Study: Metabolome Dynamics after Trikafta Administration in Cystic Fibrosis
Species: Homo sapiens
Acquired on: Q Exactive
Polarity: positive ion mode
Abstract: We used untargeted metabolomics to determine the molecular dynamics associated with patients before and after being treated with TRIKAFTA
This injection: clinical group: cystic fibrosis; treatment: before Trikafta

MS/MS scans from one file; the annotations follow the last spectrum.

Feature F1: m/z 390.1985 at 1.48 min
60.0447:33[C2H6NO+] 70.0653:100[C4H8N+] 72.0809:69[C4H10N+] 84.0807:26[C5H10N+] 86.0964:9[C5H12N+] 87.0554:17[C3H7N2O+] 88.0395:26[C3H6NO2+] 113.0711:55[C5H9N2O+] 115.0504:9[C4H7N2O2+] 115.0868:16[C5H11N2O+] 118.0864:26[C5H12NO2+] 127.0501:8[C5H7N2O2+] 129.1026:17[C6H13N2O+] 131.0817:13[C5H11N2O2+] 132.0810:8[C9H10N+] 159.0770:11[C6H11N2O3+] 168.0775:7[C7H10N3O2+] 184.0716:28[C7H10N3O3+] 189.1238:10[C8H17N2O3+] 202.0834:14 210.0872:14[C9H12N3O3+] 228.0984:31[C9H14N3O4+] 255.1085:32[C10H15N4O4+] 256.0926:52[C10H14N3O5+] 258.1455:7[C11H20N3O4+] 273.1177:28 372.1885:8[C15H26N5O6+ (H2O lost)] 373.1707:18[C15H25N4O7+ (NH3 lost)]
Feature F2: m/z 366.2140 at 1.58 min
70.0652:63[C4H8N+] 72.0809:3 83.0603:4 84.0808:4[C5H10N+] 86.0965:18[C5H12N+] 98.0600:4 110.0714:80[C5H8N3+] 156.0770:100[C6H10N3O2+] 183.1487:6[C10H19N2O+] 211.1445:7[C11H19N2O2+] 229.1535:6 235.1192:16[C11H15N4O2+] 253.1295:17[C11H17N4O3+] 330.1939:3 348.2023:7[C17H26N5O3+ (H2O lost)] 366.2137:19[C17H28N5O4+ precursor]
Feature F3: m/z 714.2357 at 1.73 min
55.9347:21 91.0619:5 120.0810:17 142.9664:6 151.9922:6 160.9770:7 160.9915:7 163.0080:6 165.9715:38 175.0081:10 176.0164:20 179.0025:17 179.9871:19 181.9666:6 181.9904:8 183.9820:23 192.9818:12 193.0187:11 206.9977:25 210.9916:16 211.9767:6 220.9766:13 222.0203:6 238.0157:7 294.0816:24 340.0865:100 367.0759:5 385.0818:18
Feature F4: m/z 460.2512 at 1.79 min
70.0652:52[C4H8N+] 71.0494:4[C4H7O+] 72.0808:8[C4H10N+] 75.0553:11[C2H7N2O+] 84.0445:6[C4H6NO+] 84.0808:26[C5H10N+] 86.0965:18[C5H12N+] 95.0603:8[C5H7N2+] 112.0869:12[C5H10N3+] 113.0710:6[C5H9N2O+] 115.0873:15[C5H11N2O+] 120.0814:8[C8H10N+] 129.1023:39[C6H13N2O+] 132.1017:6[C6H14NO2+] 140.0824:15[C6H10N3O+] 152.0816:5[C7H10N3O+] 155.0811:8[C7H11N2O2+] 157.1088:4[C6H13N4O+] 197.1034:18[C8H13N4O2+] 200.1392:11[C9H18N3O2+] 232.1409:11[C8H18N5O3+] 240.1334:4 243.1339:4[C11H19N2O4+] 273.7019:4 329.1519:4 347.1661:20[C12H23N6O6+] 425.2197:4 460.2498:100[C18H34N7O7+ precursor]
Feature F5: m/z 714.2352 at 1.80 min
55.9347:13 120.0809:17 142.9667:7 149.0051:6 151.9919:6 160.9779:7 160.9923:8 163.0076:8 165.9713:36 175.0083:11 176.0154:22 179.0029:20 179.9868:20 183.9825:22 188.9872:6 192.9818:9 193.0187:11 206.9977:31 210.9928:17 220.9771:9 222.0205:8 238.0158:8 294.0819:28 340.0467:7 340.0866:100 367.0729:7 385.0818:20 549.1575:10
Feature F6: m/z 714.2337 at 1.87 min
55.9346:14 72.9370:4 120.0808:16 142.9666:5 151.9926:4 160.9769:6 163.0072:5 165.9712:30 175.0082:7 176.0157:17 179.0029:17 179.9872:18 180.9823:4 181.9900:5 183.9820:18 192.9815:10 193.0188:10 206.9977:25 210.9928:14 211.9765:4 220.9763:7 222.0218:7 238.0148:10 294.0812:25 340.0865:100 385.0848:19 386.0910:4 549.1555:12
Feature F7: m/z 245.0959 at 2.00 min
54.0308:4 58.9953:5[C2H3S+] 70.0652:81[C4H8N+] 72.0808:14[C4H10N+] 84.0444:9[C4H6NO+] 84.0809:16[C5H10N+] 85.0106:66[C4H5S+] 86.0962:11[C5H12N+] 98.0601:7[C5H8NO+] 100.0757:44[C5H10NO+] 102.0372:100[C4H8NS+] 112.1120:15[C7H14N+] 116.0708:81[C5H10NO2+] 120.0810:13[C8H10N+] 125.0708:6[C6H9N2O+] 129.1389:15[C7H17N2+] 154.0741:6 156.0479:16[C7H10NOS+ (C3H7NO2 lost)] 171.1500:8 181.0974:49[C9H13N2O2+ (CH4OS lost)] 202.0531:10[C8H12NO3S+ (C2H5N lost)] 245.0955:93[C10H17N2O3S+ precursor]
Feature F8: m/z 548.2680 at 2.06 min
60.0446:36[C2H6NO+] 70.0652:100[C4H8N+] 72.0808:49[C4H10N+] 84.0447:38[C4H6NO+] 84.0808:14[C5H10N+] 85.9116:7 102.0550:32[C4H8NO2+] 113.0709:46[C5H9N2O+] 114.0551:18[C5H8NO2+] 115.0866:66[C5H11N2O+] 118.0862:26[C5H12NO2+] 120.1110:7 129.0664:12[C5H9N2O2+] 129.1022:28[C6H13N2O+] 145.0606:15[C5H9N2O3+] 175.1075:22[C7H15N2O3+] 226.1182:28[C10H16N3O3+] 252.0975:23[C11H14N3O4+] 262.1398:29[C10H20N3O5+] 269.1246:39[C11H17N4O4+] 285.0667:8 287.1342:28 353.8449:7 374.1694:11[C16H26N2O8+•] 395.1661:10[C15H27N2O10+] 512.2397:9 531.2377:19 548.2717:8[C21H38N7O10+ precursor]
Feature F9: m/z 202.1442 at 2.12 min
69.0700:6 70.0652:15[C4H8N+] 82.0652:4[C5H8N+] 85.0887:6 86.0964:3 87.0678:5 88.0757:8 100.0758:6[C5H10NO+] 138.1275:6 156.1385:100[C9H18NO+ (CH2O2 lost)] 202.1436:19[C10H20NO3+ precursor]
Feature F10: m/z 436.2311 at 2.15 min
53.0633:3 70.0652:42[C4H8N+] 75.0554:6[C2H7N2O+] 84.0807:7[C5H10N+] 91.0614:4 95.0604:10[C5H7N2+] 112.0872:12[C5H10N3+] 115.0865:12[C5H11N2O+] 120.0809:64[C8H10N+] 127.0870:4[C6H11N2O+] 138.0555:4[C7H8NO2+] 140.0822:12[C6H10N3O+] 155.0817:5[C7H11N2O2+] 197.1035:21[C8H13N4O2+] 199.1223:4[C13H15N2+] 214.1294:4[C8H16N5O2+] 223.1080:8[C11H15N2O3+] 322.9881:4 349.7809:4 436.2309:100[C19H30N7O5+ precursor]
Feature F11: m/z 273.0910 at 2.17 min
70.0652:39[C4H8N+] 71.0686:5 86.0965:9[C5H12N+] 103.0543:4 120.0809:100[C8H10N+] 127.0867:10[C6H11N2O+] 155.0812:9[C7H11N2O2+] 273.0908:11[C11H17N2O4S+ precursor]
Feature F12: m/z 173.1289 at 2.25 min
58.0654:4[C3H8N+] 60.0446:38[C2H6NO+] 68.0498:4 70.0288:10[C3H4NO+] 70.0651:5[C4H8N+] 72.0444:10[C3H6NO+] 85.9455:7 86.0964:100[C5H12N+ (C3H5NO2 lost)] 87.0554:61[C3H7N2O+ (C5H10O lost)] 99.0443:5[C5H7O2+ (C3H10N2 lost)] 100.1120:5[C6H14N+ (C2H3NO2 lost)] 109.0648:6[C7H9O+ (CH8N2O lost)] 109.1013:6 112.1118:5[C7H14N+ (CH3NO2 lost)] 128.1072:54[C7H14NO+ (CH3NO lost)] 128.9508:6 131.9507:5 139.0301:5 153.9183:4 173.1287:36[C8H17N2O2+ precursor]
Feature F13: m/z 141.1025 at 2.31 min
56.9424:6 58.0291:4[C2H4NO+ (C5H9N lost)] 67.0544:6[C5H7+ (C2H6N2O lost)] 69.0699:7[C5H9+ (C2H4N2O lost)] 71.0604:7[C3H7N2+ (C4H6O lost)] 73.0398:4[C2H5N2O+ (C5H8 lost)] 81.0699:8[C6H9+ (CH4N2O lost)] 84.0808:11[C5H10N+ (C2H3NO lost)] 85.0398:21[C3H5N2O+ (C4H8 lost)] 85.0761:5[C4H9N2+ (C3H4O lost)] 86.0964:15[C5H12N+ (C2HNO lost)] 95.0098:4 95.0857:16 96.0809:8[C6H10N+ (CH3NO lost)] 97.0648:6[C6H9O+ (CH4N2 lost)] 98.0474:15 98.9841:4 112.0871:9 113.1074:30[C6H13N2+ (CO lost)] 113.9638:12 116.9719:20 118.9671:5 126.9750:4 131.0611:4 131.9740:5 141.1024:100[C7H13N2O+ precursor]
Feature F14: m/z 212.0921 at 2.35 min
69.0700:79[C5H9+] 70.0652:3 73.0284:5[C3H5O2+] 73.0648:8[C4H9O+] 80.0134:3 82.0288:4 91.0613:4 97.0645:6[C6H9O+] 98.0239:27[C4H4NO2+] 110.0238:100[C5H4NO2+] 124.0395:17[C6H6NO2+ (C4H8O2 lost)] 166.0865:55[C9H12NO2+ (CH2O2 lost)] 212.0915:6[C10H14NO4+ precursor]
Feature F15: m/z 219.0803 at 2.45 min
55.0182:4 56.0498:4 58.0654:28[C3H8N+] 58.9951:9[C2H3S+] 60.0446:25[C2H6NO+] 65.0388:3 70.0652:15[C4H8N+] 73.0106:7[C3H5S+] 82.0652:4[C5H8N+] 84.0443:10[C4H6NO+] 86.0964:14[C5H12N+] 86.9900:4 99.0263:48[C5H7S+] 101.0420:4[C5H9S+] 112.0393:17[C5H6NO2+] 116.0164:13[C4H6NOS+] 116.0530:100[C5H10NS+] 116.0705:33[C5H10NO2+] 130.0496:3 132.1022:14[C6H14NO2+ (C2HNOS lost)] 144.0117:3 162.0221:4 173.1291:9 202.0533:36[C8H12NO3S+ (NH3 lost)] 219.0800:42[C8H15N2O3S+ precursor]
Feature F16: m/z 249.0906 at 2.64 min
58.9953:9[C2H3S+] 70.0288:5[C3H4NO+] 70.0652:7[C4H8N+] 74.0059:6[C2H4NS+] 86.0965:31[C5H12N+] 87.0997:17 88.0394:23[C3H6NO2+] 88.0756:11[C4H10NO+] 89.0427:6 91.0607:4 95.0732:9 101.0421:4[C5H9S+] 102.0372:55[C4H8NS+] 111.0268:5[C6H7S+] 113.0295:8 116.0165:8[C4H6NOS+] 128.0529:100[C6H10NS+] 132.1021:11[C6H14NO2+] 133.1055:13[C7H17S+] 134.1068:4 141.1024:5[C7H13N2O+] 142.1057:5 146.0636:19[C6H12NOS+] 167.0899:5 202.1272:11 203.1285:4 231.0797:47[C9H15N2O3S+ (H2O lost)] 249.0900:8[C9H17N2O4S+ precursor]
Feature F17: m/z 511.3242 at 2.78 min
70.0652:100[C4H8N+] 72.0810:14[C4H10N+] 84.0445:5[C4H6NO+] 84.0807:20[C5H10N+] 86.0963:3 98.0602:3 110.0712:8[C5H8N3+] 129.1026:15[C6H13N2O+] 130.0863:7[C6H12NO2+] 136.0757:3 141.1025:25[C7H13N2O+] 147.1128:15[C6H15N2O2+] 169.0972:24[C8H13N2O2+] 226.1558:5[C11H20N3O2+] 244.1656:39[C11H22N3O3+] 268.1661:3 343.2310:4 511.3239:55[C24H43N6O6+ precursor]
Feature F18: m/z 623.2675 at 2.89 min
56.0497:6[C3H6N+] 60.0447:6[C2H6NO+] 70.0653:17[C4H8N+] 72.0808:5[C4H10N+] 84.0445:14[C4H6NO+] 84.0808:92[C5H10N+] 88.0392:5[C3H6NO2+] 91.0607:6 111.0916:8[C6H11N2+] 123.0442:3 129.1024:84[C6H13N2O+] 130.0501:5[C5H8NO3+] 136.0617:5[C5H6N5+] 136.0762:15[C8H10NO+] 139.0867:8[C7H11N2O+] 165.0544:6[C9H9O3+] 175.0715:5[C6H11N2O4+] 182.0816:9[C9H12NO3+] 222.1240:13[C11H16N3O2+] 226.1185:6[C10H16N3O3+] 240.1339:20[C11H18N3O3+] 272.1234:8[C11H18N3O5+] 337.1484:7 355.1597:12[C14H27O10+] 424.1824:4 442.1902:11 605.2555:7[C27H37N6O10+ (H2O lost)] 623.2662:100[C27H39N6O11+ precursor]
Feature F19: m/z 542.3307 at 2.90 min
70.0652:93[C4H8N+] 72.0808:5[C4H10N+] 84.0445:4[C4H6NO+] 84.0808:34[C5H10N+] 86.0965:20[C5H12N+] 110.0714:15[C5H8N3+] 125.0710:12[C6H9N2O+] 129.1024:21[C6H13N2O+] 130.0865:9[C6H12NO2+] 141.1024:11[C7H13N2O+] 147.1127:11[C6H15N2O2+] 169.0971:16[C8H13N2O2+] 178.0974:22[C9H12N3O+] 184.1083:4[C8H14N3O2+] 195.0766:36[C9H11N2O3+] 212.1030:23[C9H14N3O3+] 224.1033:14[C10H14N3O3+] 248.1041:4[C12H14N3O3+] 260.1966:6[C12H26N3O3+] 266.1132:17[C12H16N3O4+] 283.1403:10[C12H19N4O4+] 331.2329:3 396.2244:5[C18H30N5O5+] 428.2313:4 428.2882:6[C20H38N5O5+] 524.3194:7[C24H42N7O6+ (H2O lost)] 525.3059:7 542.3297:100[C24H44N7O7+ precursor]
Feature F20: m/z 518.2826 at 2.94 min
56.0497:6[C3H6N+] 70.0652:15[C4H8N+] 74.0601:7[C3H8NO+] 84.0444:22[C4H6NO+] 84.0808:100[C5H10N+] 86.0965:11[C5H12N+] 101.1075:3 102.0551:12[C4H8NO2+] 110.0716:7[C5H8N3+] 120.0656:4 129.1023:60[C6H13N2O+] 132.1020:4 240.1329:6 260.1976:3 500.2723:8[C22H38N5O8+ (H2O lost)] 518.2824:40[C22H40N5O9+ precursor]
Feature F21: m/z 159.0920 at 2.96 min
55.9347:12 72.9372:4 90.9477:3 115.0543:8[C9H7+ (CH4N2 lost)] 117.0574:8[C8H7N+•] 128.9508:8 130.0652:19[C9H8N+ (CH3N lost)] 132.0809:76[C9H10N+ (HCN lost)] 135.9457:4 142.0652:14[C10H8N+ (NH3 lost)] 146.9616:3 153.9561:4 159.0918:100[C10H11N2+ precursor]
Feature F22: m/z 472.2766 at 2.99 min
70.0652:100[C4H8N+] 72.0808:8[C4H10N+] 84.0444:7[C4H6NO+] 84.0808:46[C5H10N+] 86.0964:18[C5H12N+] 101.1073:4 110.0711:5[C5H8N3+] 115.0868:3 116.0707:10[C5H10NO2+] 129.1023:43[C6H13N2O+] 130.0864:7[C6H12NO2+] 141.1021:5[C7H13N2O+] 147.1128:11[C6H15N2O2+] 156.1020:4[C8H14NO2+] 173.1288:4 201.1232:10[C9H17N2O3+] 215.1393:5[C10H19N2O3+] 226.1550:5[C11H20N3O2+] 229.1546:6[C11H21N2O3+] 240.1338:6[C11H18N3O3+] 244.1655:34[C11H22N3O3+] 258.1453:6[C11H20N3O4+] 357.2130:15[C16H29N4O5+] 472.2795:53[C21H38N5O7+ precursor]

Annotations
F1 (390.1985): Likely formula C15H27N5O7 ([M+H]+, ion C15H28N5O7+).
Possible structures for C15H27N5O7 [M+H]+ (probability): 12% CC(C)C(NC(=O)C(CCCNC(N)=O)NC(=O)C(N)CC(=O)O)C(=O)O (in silico) | 88% other
F2 (366.2140): Likely formula C17H27N5O4 ([M+H]+, ion C17H28N5O4+).
Possible structures for C17H27N5O4 [M+H]+ (probability): 49% CC(C)CC(N)C(=O)N1CCCC1C(=O)NC(Cc1cnc[nH]1)C(=O)O | 6% CCC(C)C(N)C(=O)N1CCCC1C(=O)NC(Cc1cnc[nH]1)C(=O)O | 45% other
F3 (714.2357): No confident match or formula.
F4 (460.2512): Likely formula C18H33N7O7 ([M+H]+, ion C18H34N7O7+).
F5 (714.2352): Unknown.
F6 (714.2337): Not annotated.
F7 (245.0959): Likely formula C10H16N2O3S ([M+H]+, ion C10H17N2O3S+).
Possible structures for C10H16N2O3S [M+H]+ (probability): 12% CC1NC(C(=O)N2CCCC2C(=O)O)CS1 (in silico) | 3% C=CSCC(N)C(=O)N1CCCC1C(=O)O (in silico) | 85% other
F8 (548.2680): Likely formula C21H37N7O10 ([M+H]+, ion C21H38N7O10+). Likely class: Polypeptides.
Possible structures for C21H37N7O10 [M+H]+ (probability): 12% CC(C)C(NC(=O)CNC(=O)C(CO)NC(=O)C(CCCNC(N)=O)NC(=O)C(N)CCC(=O)O)C(=O)O (in silico) | 88% other
F9 (202.1442): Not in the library, but it fragments like 1-Methylpiperidine-2-carboxylic acid (CN1CCCCC1C(=O)O) offset by +58.0419 = +C3H6O. Likely C10H19NO3, observed as [M+H]+. The scaffold is a hypothesis.
F10 (436.2311): Likely formula C19H29N7O5 ([M+H]+, ion C19H30N7O5+). Likely class: Polypeptides.
F11 (273.0910): Likely formula C11H16N2O4S ([M+H]+, ion C11H17N2O4S+).
Possible structures for C11H16N2O4S [M+H]+ (probability): 22% NC(Cc1ccccc1)C(=O)NCCS(=O)(=O)O (in silico) | 78% other
F12 (173.1289): The ion is C8H17N2O2+. Likely class: Carboxylic acids and derivatives.
F13 (141.1025): The ion is C7H13N2O+. May be an in-source fragment.
F14 (212.0921): The ion is C10H14NO4+.
F15 (219.0803): Likely formula C8H14N2O3S ([M+H]+, ion C8H15N2O3S+). Likely class: Carboxylic acids and derivatives.
Possible structures for C8H14N2O3S [M+H]+ (probability): 11% CC1(C)NC(C(=O)NCC(=O)O)CS1 (in silico) | 5% C=CCSCC(N)C(=O)NCC(=O)O (in silico) | 84% other
F16 (249.0906): Likely formula C9H16N2O4S ([M+H]+, ion C9H17N2O4S+). Likely class: Carboxylic acids and derivatives.
F17 (511.3242): Likely formula C24H42N6O6 ([M+H]+, ion C24H43N6O6+). Likely class: Polypeptides.
Possible structures for C24H42N6O6 [M+H]+ (probability): 7% CC(N)C(=O)N1CCCC1C(=O)NC(C(=O)N1CCCC1C(=O)NC(CCCCN)C(=O)O)C(C)C (in silico) | 3% CC(NC(=O)C1CCCN1)C(=O)NC(C(=O)N1CCCC1C(=O)NC(CCCCN)C(=O)O)C(C)C (in silico) | 90% other
F18 (623.2675): Likely formula C27H38N6O11 ([M+H]+, ion C27H39N6O11+).
Possible structures for C27H38N6O11 [M+H]+ (probability): 20% NCCCCC(NC(=O)C1CCC(=O)N1)C(=O)NC(CC(=O)O)C(=O)NC(CO)C(=O)NC(Cc1ccc(O)cc1)C(=O)O (in silico) | 80% other
F19 (542.3307): Likely formula C24H43N7O7 ([M+H]+, ion C24H44N7O7+). Likely class: Polypeptides.
F20 (518.2826): Likely formula C22H39N5O9 ([M+H]+, ion C22H40N5O9+). Likely class: Polypeptides.
Possible structures for C22H39N5O9 [M+H]+ (probability): 17% CC(C)CC(NC(=O)C(CCC(=O)O)NC(=O)C(CCC(=O)O)NC(=O)C(N)CCCCN)C(=O)O (in silico) | 5% CCC(C)C(NC(=O)C(CCC(=O)O)NC(=O)C(CCC(=O)O)NC(=O)C(N)CCCCN)C(=O)O (in silico) | 78% other
F21 (159.0920): The ion is C10H11N2+. May be an in-source fragment.
F22 (472.2766): Likely formula C21H37N5O7 ([M+H]+, ion C21H38N5O7+). Likely class: Polypeptides.
Possible structures for C21H37N5O7 [M+H]+ (probability): 8% CC(C)CC(NC(=O)C(N)CC(=O)O)C(=O)N1CCCC1C(=O)NC(CCCCN)C(=O)O (in silico) | 5% CCC(C)C(NC(=O)C(N)CC(=O)O)C(=O)N1CCCC1C(=O)NC(CCCCN)C(=O)O (in silico) | 87% other
